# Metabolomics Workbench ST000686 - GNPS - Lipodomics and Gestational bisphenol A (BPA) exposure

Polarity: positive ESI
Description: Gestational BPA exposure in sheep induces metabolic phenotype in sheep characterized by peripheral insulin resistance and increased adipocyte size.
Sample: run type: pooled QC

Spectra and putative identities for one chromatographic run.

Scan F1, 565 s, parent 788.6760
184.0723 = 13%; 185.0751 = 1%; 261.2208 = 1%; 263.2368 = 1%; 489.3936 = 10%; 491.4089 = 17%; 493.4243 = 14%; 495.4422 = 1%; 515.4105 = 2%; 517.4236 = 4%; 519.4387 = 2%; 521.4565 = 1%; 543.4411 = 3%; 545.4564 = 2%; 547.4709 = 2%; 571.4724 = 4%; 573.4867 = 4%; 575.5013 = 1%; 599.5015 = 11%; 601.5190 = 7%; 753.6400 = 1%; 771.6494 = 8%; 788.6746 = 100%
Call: triacylglycerol; TG 46:4; C49H86O6; [M+NH4]+.
Peak assignments: 261.2208 C18H29O+; 263.2368 C18H31O+; 489.3936 C31H53O4+; 491.4089 C31H55O4+; 493.4243 C31H57O4+; 515.4105 C33H55O4+; 517.4236 C33H57O4+; 519.4387 C33H59O4+; 543.4411 C35H59O4+; 545.4564 C35H61O4+; 547.4709 C35H63O4+; 571.4724 C37H63O4+; 573.4867 C37H65O4+; 575.5013 C37H67O4+; 599.5015 C39H67O4+; 601.5190 C39H69O4+; 753.6400 C49H85O5+ (H2O + NH3 lost); 771.6494 C49H87O6+ (NH3 lost); 788.6746 C49H90NO6+ precursor

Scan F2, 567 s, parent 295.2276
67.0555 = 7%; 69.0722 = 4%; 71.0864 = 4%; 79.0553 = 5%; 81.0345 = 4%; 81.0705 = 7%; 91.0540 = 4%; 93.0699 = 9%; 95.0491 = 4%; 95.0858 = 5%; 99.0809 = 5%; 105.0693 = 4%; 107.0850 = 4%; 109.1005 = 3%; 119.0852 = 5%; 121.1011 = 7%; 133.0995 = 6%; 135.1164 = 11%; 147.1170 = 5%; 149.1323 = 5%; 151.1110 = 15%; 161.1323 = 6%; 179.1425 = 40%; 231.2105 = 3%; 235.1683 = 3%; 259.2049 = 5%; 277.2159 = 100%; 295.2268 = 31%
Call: FA 18:3;O, C18H30O3, [M+H]+ (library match).
Peak assignments: 81.0705 C6H9+; 91.0540 C7H7+; 93.0699 C7H9+; 95.0858 C7H11+; 99.0809 C6H11O+; 105.0693 C8H9+; 107.0850 C8H11+; 109.1005 C8H13+; 119.0852 C9H11+; 121.1011 C9H13+; 135.1164 C10H15+; 147.1170 C11H15+; 149.1323 C11H17+; 151.1110 C10H15O+; 161.1323 C12H17+; 179.1425 C12H19O+; 231.2105 C17H27+ (CH2O2 + H2O lost); 235.1683 C15H23O2+ (C3H8O lost); 259.2049 C18H27O+ (2 H2O lost); 277.2159 C18H29O2+ (H2O lost); 295.2268 C18H31O3+ precursor

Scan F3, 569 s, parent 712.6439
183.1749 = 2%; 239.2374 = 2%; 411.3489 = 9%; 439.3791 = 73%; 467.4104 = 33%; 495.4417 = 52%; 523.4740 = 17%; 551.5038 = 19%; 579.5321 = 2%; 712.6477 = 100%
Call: Lipid: TG 40:0 (C43H82O6, [M+NH4]+).
Peak assignments: 439.3791 C27H51O4+; 467.4104 C29H55O4+; 495.4417 C31H59O4+; 523.4740 C33H63O4+; 551.5038 C35H67O4+; 712.6477 C43H86NO6+ precursor

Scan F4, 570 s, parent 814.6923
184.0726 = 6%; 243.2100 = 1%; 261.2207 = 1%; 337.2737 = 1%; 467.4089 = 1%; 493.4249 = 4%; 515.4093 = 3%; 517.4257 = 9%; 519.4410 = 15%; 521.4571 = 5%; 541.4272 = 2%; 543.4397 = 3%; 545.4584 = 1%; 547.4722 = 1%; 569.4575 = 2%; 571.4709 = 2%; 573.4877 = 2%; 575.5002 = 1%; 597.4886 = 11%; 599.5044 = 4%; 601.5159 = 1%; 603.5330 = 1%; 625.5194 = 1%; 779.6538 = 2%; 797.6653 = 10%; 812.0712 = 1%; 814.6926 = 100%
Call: triacylglycerol; TG 48:5; C51H88O6; [M+NH4]+. Sum composition; the individual chains are not resolved.
Peak assignments: 243.2100 C18H27+; 261.2207 C18H29O+; 337.2737 C21H37O3+; 467.4089 C29H55O4+; 493.4249 C31H57O4+; 515.4093 C33H55O4+; 517.4257 C33H57O4+; 519.4410 C33H59O4+; 521.4571 C33H61O4+; 541.4272 C35H57O4+; 543.4397 C35H59O4+; 545.4584 C35H61O4+; 547.4722 C35H63O4+; 569.4575 C37H61O4+; 571.4709 C37H63O4+; 573.4877 C37H65O4+; 575.5002 C37H67O4+; 597.4886 C39H65O4+; 599.5044 C39H67O4+; 601.5159 C39H69O4+; 625.5194 C41H69O4+; 779.6538 C51H87O5+ (H2O + NH3 lost); 797.6653 C51H89O6+ (NH3 lost); 814.6926 C51H92NO6+ precursor

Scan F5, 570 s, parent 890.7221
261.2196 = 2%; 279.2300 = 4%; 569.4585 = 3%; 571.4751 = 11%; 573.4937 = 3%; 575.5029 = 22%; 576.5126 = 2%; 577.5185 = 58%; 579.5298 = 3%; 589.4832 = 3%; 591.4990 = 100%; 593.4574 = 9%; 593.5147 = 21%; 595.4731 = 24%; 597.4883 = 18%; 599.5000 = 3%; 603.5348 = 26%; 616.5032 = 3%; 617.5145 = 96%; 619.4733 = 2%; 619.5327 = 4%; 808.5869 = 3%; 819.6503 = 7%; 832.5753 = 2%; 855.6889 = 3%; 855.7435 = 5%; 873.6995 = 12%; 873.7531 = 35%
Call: triacylglycerol; TG 54:9; C57H92O6; [M+NH4]+.
Peak assignments: 571.4751 C40H61NO+•; 575.5029 C37H67O4+; 577.5185 C37H69O4+; 591.4990 C37H67O5+; 593.4574 C39H61O4+; 593.5147 C37H69O5+; 595.4731 C39H63O4+; 597.4883 C39H65O4+; 603.5348 C39H71O4+; 617.5145 C39H69O5+; 819.6503 C53H87O6+ (C4H9N lost); 873.6995 C57H93O6+ (NH3 lost)

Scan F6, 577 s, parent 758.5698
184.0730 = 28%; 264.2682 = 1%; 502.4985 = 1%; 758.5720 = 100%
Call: C42H81NO8P+; most likely C42H80NO8P as [M+H]+. No structure assigned.
Peak assignments: 184.0730 C5H15NO4P+; 758.5720 C42H81NO8P+ precursor

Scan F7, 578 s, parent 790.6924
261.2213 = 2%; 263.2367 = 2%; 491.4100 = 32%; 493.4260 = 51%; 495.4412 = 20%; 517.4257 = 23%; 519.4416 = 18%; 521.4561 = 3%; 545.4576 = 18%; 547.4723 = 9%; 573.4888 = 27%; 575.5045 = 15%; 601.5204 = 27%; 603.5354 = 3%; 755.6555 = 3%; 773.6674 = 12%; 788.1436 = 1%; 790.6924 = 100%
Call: triacylglycerol; TG 46:3; C49H88O6; [M+NH4]+. Sum composition; the individual chains are not resolved.
Peak assignments: 261.2213 C18H29O+; 263.2367 C18H31O+; 491.4100 C31H55O4+; 493.4260 C31H57O4+; 495.4412 C31H59O4+; 517.4257 C33H57O4+; 519.4416 C33H59O4+; 521.4561 C33H61O4+; 545.4576 C35H61O4+; 547.4723 C35H63O4+; 573.4888 C37H65O4+; 575.5045 C37H67O4+; 601.5204 C39H69O4+; 603.5354 C39H71O4+; 755.6555 C49H87O5+ (H2O + NH3 lost); 773.6674 C49H89O6+ (NH3 lost); 790.6924 C49H92NO6+ precursor

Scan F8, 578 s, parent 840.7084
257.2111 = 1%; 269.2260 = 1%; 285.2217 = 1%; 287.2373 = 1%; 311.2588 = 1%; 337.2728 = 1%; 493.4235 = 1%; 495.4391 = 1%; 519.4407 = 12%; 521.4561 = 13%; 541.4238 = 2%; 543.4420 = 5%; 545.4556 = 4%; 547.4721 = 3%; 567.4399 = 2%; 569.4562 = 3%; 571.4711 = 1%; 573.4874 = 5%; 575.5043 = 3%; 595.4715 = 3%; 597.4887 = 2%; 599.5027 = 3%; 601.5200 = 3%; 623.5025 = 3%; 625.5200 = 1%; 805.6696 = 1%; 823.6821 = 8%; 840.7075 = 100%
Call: triacylglycerol; TG 50:6; C53H90O6; [M+NH4]+. Sum composition; the individual chains are not resolved.
Peak assignments: 257.2111 C15H29O3+; 269.2260 C20H29+; 285.2217 C20H29O+; 287.2373 C20H31O+; 311.2588 C19H35O3+; 337.2728 C21H37O3+; 493.4235 C31H57O4+; 495.4391 C31H59O4+; 519.4407 C33H59O4+; 521.4561 C33H61O4+; 541.4238 C35H57O4+; 543.4420 C35H59O4+; 545.4556 C35H61O4+; 547.4721 C35H63O4+; 567.4399 C37H59O4+; 569.4562 C37H61O4+; 571.4711 C37H63O4+; 573.4874 C37H65O4+; 575.5043 C37H67O4+; 595.4715 C39H63O4+; 597.4887 C39H65O4+; 599.5027 C39H67O4+; 601.5200 C39H69O4+; 623.5025 C41H67O4+; 625.5200 C41H69O4+; 805.6696 C53H89O5+ (H2O + NH3 lost); 823.6821 C53H91O6+ (NH3 lost); 840.7075 C53H94NO6+ precursor

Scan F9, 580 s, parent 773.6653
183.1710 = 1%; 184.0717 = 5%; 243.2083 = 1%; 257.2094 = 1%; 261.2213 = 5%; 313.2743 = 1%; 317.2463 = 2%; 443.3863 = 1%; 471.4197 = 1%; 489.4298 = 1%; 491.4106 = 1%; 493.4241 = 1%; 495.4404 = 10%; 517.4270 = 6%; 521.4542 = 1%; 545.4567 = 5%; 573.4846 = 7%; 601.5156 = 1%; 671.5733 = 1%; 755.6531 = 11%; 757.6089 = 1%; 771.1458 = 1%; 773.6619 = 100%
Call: Not annotated.

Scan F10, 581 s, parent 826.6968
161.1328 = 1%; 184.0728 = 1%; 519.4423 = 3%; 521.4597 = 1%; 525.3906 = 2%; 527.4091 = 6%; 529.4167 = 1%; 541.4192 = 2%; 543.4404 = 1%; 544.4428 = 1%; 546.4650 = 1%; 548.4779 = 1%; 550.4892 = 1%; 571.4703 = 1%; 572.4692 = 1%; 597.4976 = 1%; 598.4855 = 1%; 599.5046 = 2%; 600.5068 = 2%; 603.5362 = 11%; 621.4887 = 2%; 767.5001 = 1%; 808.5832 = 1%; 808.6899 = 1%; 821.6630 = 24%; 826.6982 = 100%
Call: Unknown.

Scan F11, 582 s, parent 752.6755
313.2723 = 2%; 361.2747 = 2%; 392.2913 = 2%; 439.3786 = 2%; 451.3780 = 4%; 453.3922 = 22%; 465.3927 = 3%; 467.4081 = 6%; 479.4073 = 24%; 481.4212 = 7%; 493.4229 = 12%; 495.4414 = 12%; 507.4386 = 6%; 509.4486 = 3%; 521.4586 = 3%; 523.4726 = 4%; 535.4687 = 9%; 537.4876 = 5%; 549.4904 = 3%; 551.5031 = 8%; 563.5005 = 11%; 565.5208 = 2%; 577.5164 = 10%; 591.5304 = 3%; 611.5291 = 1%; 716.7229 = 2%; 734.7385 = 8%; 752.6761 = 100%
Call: Lipid: TG 43:1 (C46H86O6, [M+NH4]+).
Peak assignments: 313.2723 C19H37O3+; 361.2747 C23H37O3+; 439.3786 C27H51O4+; 451.3780 C28H51O4+; 453.3922 C28H53O4+; 465.3927 C29H53O4+; 467.4081 C29H55O4+; 479.4073 C30H55O4+; 493.4229 C31H57O4+; 495.4414 C31H59O4+; 507.4386 C32H59O4+; 521.4586 C33H61O4+; 523.4726 C33H63O4+; 535.4687 C34H63O4+; 537.4876 C34H65O4+; 551.5031 C35H67O4+; 563.5005 C36H67O4+; 565.5208 C36H69O4+; 577.5164 C37H69O4+; 591.5304 C38H71O4+; 752.6761 C46H90NO6+ precursor

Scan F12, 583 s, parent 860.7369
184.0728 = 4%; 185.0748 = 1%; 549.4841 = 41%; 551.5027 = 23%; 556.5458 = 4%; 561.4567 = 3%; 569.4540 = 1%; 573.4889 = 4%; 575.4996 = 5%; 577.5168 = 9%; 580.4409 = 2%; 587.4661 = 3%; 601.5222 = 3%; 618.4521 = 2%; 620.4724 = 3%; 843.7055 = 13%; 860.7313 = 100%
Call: C53H98NO7+; most likely C53H94O7 as [M+NH4]+. No structure assigned.
Peak assignments: 184.0728 C9H12O4+•; 549.4841 C35H65O4+; 551.5027 C35H67O4+; 556.5458 C38H70NO+; 573.4889 C37H65O4+; 575.4996 C37H67O4+; 577.5168 C37H69O4+; 587.4661 C37H63O5+; 843.7055 C53H95O7+ (NH3 lost); 860.7313 C53H98NO7+ precursor

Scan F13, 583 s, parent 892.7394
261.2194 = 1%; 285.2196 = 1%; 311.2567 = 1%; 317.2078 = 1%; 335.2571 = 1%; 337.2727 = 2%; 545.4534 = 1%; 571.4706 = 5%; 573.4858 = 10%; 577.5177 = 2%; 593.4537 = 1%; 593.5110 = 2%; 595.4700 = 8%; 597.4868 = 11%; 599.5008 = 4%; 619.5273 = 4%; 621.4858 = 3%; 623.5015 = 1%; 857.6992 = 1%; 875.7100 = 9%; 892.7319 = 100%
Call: [M+NH4]+ of TG 54:8, C57H94O6 (rule-based lipid annotation).
Peak assignments: 261.2194 C18H29O+; 285.2196 C20H29O+; 311.2567 C19H35O3+; 335.2571 C21H35O3+; 337.2727 C21H37O3+; 545.4534 C35H61O4+; 571.4706 C37H63O4+; 573.4858 C37H65O4+; 577.5177 C37H69O4+; 593.4537 C39H61O4+; 593.5110 C37H69O5+; 595.4700 C39H63O4+; 597.4868 C39H65O4+; 599.5008 C39H67O4+; 619.5273 C39H71O5+; 621.4858 C41H65O4+; 623.5015 C41H67O4+; 857.6992 C57H93O5+ (H2O + NH3 lost); 875.7100 C57H95O6+ (NH3 lost); 892.7319 C57H98NO6+ precursor

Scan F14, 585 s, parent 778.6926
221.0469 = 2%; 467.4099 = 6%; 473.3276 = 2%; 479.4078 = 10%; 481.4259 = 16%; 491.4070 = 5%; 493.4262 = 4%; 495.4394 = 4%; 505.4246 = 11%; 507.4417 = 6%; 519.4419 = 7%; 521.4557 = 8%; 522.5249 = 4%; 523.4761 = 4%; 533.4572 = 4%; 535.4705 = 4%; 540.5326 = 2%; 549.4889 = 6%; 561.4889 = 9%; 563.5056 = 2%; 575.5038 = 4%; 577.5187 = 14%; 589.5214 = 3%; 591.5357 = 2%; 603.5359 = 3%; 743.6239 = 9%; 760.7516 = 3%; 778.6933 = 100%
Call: Composition C48H92NO6+; not identified further.
Peak assignments: 467.4099 C29H55O4+; 479.4078 C30H55O4+; 481.4259 C30H57O4+; 491.4070 C31H55O4+; 493.4262 C31H57O4+; 495.4394 C31H59O4+; 505.4246 C32H57O4+; 507.4417 C32H59O4+; 519.4419 C33H59O4+; 521.4557 C33H61O4+; 522.5249 C34H68NO2+; 533.4572 C34H61O4+; 535.4705 C34H63O4+; 540.5326 C34H70NO3+; 549.4889 C35H65O4+; 561.4889 C36H65O4+; 563.5056 C36H67O4+; 575.5038 C37H67O4+; 577.5187 C37H69O4+; 589.5214 C38H69O4+; 591.5357 C38H71O4+; 603.5359 C39H71O4+; 778.6933 C48H92NO6+ precursor

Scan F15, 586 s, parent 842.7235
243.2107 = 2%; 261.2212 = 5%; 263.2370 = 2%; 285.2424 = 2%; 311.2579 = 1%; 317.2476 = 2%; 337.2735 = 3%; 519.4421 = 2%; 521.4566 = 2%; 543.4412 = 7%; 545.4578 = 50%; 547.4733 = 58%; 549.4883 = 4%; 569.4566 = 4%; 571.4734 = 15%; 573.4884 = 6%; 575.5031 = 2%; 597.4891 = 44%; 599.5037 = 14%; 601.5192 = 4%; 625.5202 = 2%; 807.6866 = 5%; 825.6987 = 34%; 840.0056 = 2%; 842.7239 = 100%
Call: triacylglycerol; TG 50:5; C53H92O6; [M+NH4]+. Only the total of carbons and double bonds is known.
Peak assignments: 261.2212 C18H29O+; 337.2735 C21H37O3+; 543.4412 C35H59O4+; 545.4578 C35H61O4+; 547.4733 C35H63O4+; 549.4883 C35H65O4+; 569.4566 C37H61O4+; 571.4734 C37H63O4+; 573.4884 C37H65O4+; 597.4891 C39H65O4+; 599.5037 C39H67O4+; 601.5192 C39H69O4+; 807.6866 C53H91O5+ (H2O + NH3 lost); 825.6987 C53H93O6+ (NH3 lost); 842.7239 C53H96NO6+ precursor

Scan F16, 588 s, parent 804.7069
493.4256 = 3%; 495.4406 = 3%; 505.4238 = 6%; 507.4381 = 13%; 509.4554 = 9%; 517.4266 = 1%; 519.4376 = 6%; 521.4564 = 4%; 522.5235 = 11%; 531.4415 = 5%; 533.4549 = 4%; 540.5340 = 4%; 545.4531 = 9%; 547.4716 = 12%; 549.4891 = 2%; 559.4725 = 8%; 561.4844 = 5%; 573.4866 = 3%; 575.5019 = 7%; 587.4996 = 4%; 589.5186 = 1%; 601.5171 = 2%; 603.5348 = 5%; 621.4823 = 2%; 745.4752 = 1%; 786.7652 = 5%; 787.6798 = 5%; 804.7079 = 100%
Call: Composition C50H94NO6+; not identified further.
Peak assignments: 493.4256 C31H57O4+; 495.4406 C31H59O4+; 505.4238 C32H57O4+; 507.4381 C32H59O4+; 509.4554 C32H61O4+; 517.4266 C33H57O4+; 519.4376 C33H59O4+; 521.4564 C33H61O4+; 522.5235 C34H68NO2+; 531.4415 C34H59O4+; 533.4549 C34H61O4+; 540.5340 C34H70NO3+; 545.4531 C35H61O4+; 547.4716 C35H63O4+; 549.4891 C35H65O4+; 559.4725 C36H63O4+; 561.4844 C36H65O4+; 573.4866 C37H65O4+; 575.5019 C37H67O4+; 587.4996 C38H67O4+; 589.5186 C38H69O4+; 601.5171 C39H69O4+; 603.5348 C39H71O4+; 787.6798 C50H91O6+ (NH3 lost); 804.7079 C50H94NO6+ precursor

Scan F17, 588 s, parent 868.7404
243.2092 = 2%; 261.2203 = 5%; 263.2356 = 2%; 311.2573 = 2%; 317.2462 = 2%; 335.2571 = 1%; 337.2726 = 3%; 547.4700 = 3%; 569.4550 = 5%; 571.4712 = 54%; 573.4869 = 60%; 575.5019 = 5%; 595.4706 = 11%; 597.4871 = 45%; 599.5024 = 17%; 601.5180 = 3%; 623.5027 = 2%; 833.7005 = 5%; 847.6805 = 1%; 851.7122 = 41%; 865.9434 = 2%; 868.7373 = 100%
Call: Level 3: TG 52:6 | C55H94O6 | [M+NH4]+.
Peak assignments: 261.2203 C18H29O+; 337.2726 C21H37O3+; 547.4700 C35H63O4+; 569.4550 C37H61O4+; 571.4712 C37H63O4+; 573.4869 C37H65O4+; 575.5019 C37H67O4+; 595.4706 C39H63O4+; 597.4871 C39H65O4+; 599.5024 C39H67O4+; 601.5180 C39H69O4+; 833.7005 C55H93O5+ (H2O + NH3 lost); 851.7122 C55H95O6+ (NH3 lost); 868.7373 C55H98NO6+ precursor

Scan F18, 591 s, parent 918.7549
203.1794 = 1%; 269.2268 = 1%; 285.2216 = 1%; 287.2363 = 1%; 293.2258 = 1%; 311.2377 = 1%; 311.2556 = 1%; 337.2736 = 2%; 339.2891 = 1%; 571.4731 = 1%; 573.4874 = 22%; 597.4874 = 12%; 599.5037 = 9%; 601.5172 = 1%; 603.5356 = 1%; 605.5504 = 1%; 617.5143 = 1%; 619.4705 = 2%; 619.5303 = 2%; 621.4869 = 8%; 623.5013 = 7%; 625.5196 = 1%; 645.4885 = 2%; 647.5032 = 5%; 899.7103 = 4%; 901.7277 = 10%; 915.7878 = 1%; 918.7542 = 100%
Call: triacylglycerol; TG 56:9; C59H96O6; [M+NH4]+.
Peak assignments: 311.2377 C22H31O+; 337.2736 C21H37O3+; 339.2891 C21H39O3+; 571.4731 C37H63O4+; 573.4874 C37H65O4+; 597.4874 C39H65O4+; 599.5037 C39H67O4+; 603.5356 C39H71O4+; 605.5504 C39H73O4+; 617.5143 C39H69O5+; 619.4705 C41H63O4+; 619.5303 C39H71O5+; 621.4869 C41H65O4+; 623.5013 C41H67O4+; 625.5196 C41H69O4+; 645.4885 C43H65O4+; 647.5032 C43H67O4+; 901.7277 C59H97O6+ (NH3 lost); 918.7542 C59H100NO6+ precursor

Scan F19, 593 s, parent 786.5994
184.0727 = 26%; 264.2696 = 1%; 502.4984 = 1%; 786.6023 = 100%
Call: Composition C44H85NO8P+; not identified further.
Peak assignments: 184.0727 C5H15NO4P+; 786.6023 C44H85NO8P+ precursor

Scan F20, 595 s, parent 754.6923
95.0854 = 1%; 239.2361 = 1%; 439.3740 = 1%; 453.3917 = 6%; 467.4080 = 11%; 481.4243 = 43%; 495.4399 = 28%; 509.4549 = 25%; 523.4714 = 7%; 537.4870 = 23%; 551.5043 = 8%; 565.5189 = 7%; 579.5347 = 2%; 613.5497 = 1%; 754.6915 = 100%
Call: Level 3: TG 43:0 | C46H88O6 | [M+NH4]+. Only the total of carbons and double bonds is known.
Peak assignments: 453.3917 C28H53O4+; 467.4080 C29H55O4+; 481.4243 C30H57O4+; 495.4399 C31H59O4+; 509.4549 C32H61O4+; 523.4714 C33H63O4+; 537.4870 C34H65O4+; 551.5043 C35H67O4+; 565.5189 C36H69O4+; 579.5347 C37H71O4+; 754.6915 C46H92NO6+ precursor

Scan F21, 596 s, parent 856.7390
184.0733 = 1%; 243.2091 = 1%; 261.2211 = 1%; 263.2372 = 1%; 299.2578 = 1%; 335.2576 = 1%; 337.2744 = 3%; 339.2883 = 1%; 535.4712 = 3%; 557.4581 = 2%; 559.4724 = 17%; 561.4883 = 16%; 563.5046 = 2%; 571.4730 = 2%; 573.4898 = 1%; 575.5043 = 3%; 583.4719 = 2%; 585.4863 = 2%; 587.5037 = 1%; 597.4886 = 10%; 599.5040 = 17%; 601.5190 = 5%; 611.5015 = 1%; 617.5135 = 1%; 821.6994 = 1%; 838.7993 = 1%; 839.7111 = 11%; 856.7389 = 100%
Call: Level 3: TG 51:5 | C54H94O6 | [M+NH4]+. Sum composition; the individual chains are not resolved.
Peak assignments: 243.2091 C18H27+; 261.2211 C18H29O+; 263.2372 C18H31O+; 299.2578 C18H35O3+; 337.2744 C21H37O3+; 339.2883 C21H39O3+; 535.4712 C34H63O4+; 557.4581 C36H61O4+; 559.4724 C36H63O4+; 561.4883 C36H65O4+; 571.4730 C37H63O4+; 573.4898 C37H65O4+; 575.5043 C37H67O4+; 583.4719 C38H63O4+; 585.4863 C38H65O4+; 587.5037 C38H67O4+; 597.4886 C39H65O4+; 599.5040 C39H67O4+; 601.5190 C39H69O4+; 617.5135 C39H69O5+; 821.6994 C54H93O5+ (H2O + NH3 lost); 839.7111 C54H95O6+ (NH3 lost); 856.7389 C54H98NO6+ precursor

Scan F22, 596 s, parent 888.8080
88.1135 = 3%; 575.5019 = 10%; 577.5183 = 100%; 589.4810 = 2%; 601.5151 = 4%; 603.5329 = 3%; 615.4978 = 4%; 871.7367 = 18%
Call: C56H106NO6+; most likely C56H102O6 as [M+NH4]+. No structure assigned.
Peak assignments: 575.5019 C37H67O4+; 577.5183 C37H69O4+; 601.5151 C39H69O4+
